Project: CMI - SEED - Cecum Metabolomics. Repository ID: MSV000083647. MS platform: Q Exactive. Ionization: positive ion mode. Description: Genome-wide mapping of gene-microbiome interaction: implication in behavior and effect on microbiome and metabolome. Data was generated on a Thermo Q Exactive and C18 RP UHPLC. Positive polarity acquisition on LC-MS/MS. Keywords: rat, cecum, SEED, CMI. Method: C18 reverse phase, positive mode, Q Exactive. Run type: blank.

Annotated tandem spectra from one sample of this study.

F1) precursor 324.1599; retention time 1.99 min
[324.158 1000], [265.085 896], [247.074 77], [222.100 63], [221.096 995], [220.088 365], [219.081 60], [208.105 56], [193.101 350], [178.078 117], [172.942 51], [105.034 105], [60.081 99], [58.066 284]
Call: The ion is C20H22NO3+. Confidence 1.00.
Annotated peaks: 324.158 = precursor; 265.085 = C17H13O3+ (C3H9N lost); 221.096 = C16H13O+; 220.088 = C16H12O+•; 219.081 = C16H11O+; 193.101 = C15H13+; 178.078 = C14H10+•; 105.034 = C7H5O+; 60.081 = C3H10N+; 58.066 = C3H8N+

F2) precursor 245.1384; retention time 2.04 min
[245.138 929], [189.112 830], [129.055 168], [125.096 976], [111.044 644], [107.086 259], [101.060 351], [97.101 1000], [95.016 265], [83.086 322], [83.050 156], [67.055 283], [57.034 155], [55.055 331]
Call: The ion is C12H21O5+. Confidence 1.00.
Annotated peaks: 245.138 = precursor; 189.112 = C9H17O4+ (C3H4O lost); 129.055 = C6H9O3+; 125.096 = C8H13O+; 111.044 = C6H7O2+; 107.086 = C8H11+; 101.060 = C5H9O2+; 97.101 = C7H13+; 83.086 = C6H11+; 83.050 = C5H7O+; 67.055 = C5H7+; 57.034 = C3H5O+; 55.055 = C4H7+

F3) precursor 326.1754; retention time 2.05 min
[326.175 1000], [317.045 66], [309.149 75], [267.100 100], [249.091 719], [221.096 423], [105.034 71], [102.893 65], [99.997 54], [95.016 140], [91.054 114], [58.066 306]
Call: The ion is C20H24NO3+. Confidence 1.00.
Annotated peaks: 326.175 = precursor; 309.149 = C20H21O3+ (NH3 lost); 249.091 = C17H13O2+ (C3H11NO lost); 221.096 = C16H13O+; 105.034 = C7H5O+; 91.054 = C7H7+; 58.066 = C3H8N+

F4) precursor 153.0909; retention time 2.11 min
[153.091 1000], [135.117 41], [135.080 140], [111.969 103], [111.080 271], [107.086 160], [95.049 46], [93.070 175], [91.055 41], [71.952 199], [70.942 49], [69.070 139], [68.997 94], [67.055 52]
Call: The ion is C9H13O2+. Confidence 1.00.
Annotated peaks: 153.091 = precursor; 135.080 = C9H11O+ (H2O lost); 111.080 = C7H11O+ (C2H2O lost); 107.086 = C8H11+ (CH2O2 lost); 95.049 = C6H7O+ (C3H6O lost); 93.070 = C7H9+ (C2H4O2 lost); 91.055 = C7H7+ (C2H6O2 lost); 69.070 = C5H9+ (C4H4O2 lost); 68.997 = C3HO2+ (C6H12 lost); 67.055 = C5H7+ (C4H6O2 lost)

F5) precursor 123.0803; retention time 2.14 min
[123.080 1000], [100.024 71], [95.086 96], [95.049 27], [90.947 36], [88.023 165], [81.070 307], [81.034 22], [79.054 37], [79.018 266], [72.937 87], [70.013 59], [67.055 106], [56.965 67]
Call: Likely formula C8H10O ([M+H]+, ion C8H11O+). Confidence 0.99.
Annotated peaks: 123.080 = precursor; 95.086 = C7H11+ (CO lost); 95.049 = C6H7O+ (C2H4 lost); 81.070 = C6H9+ (C2H2O lost); 81.034 = C5H5O+ (C3H6 lost); 79.054 = C6H7+ (C2H4O lost); 79.018 = C5H3O+ (C3H8 lost); 67.055 = C5H7+ (C3H4O lost)
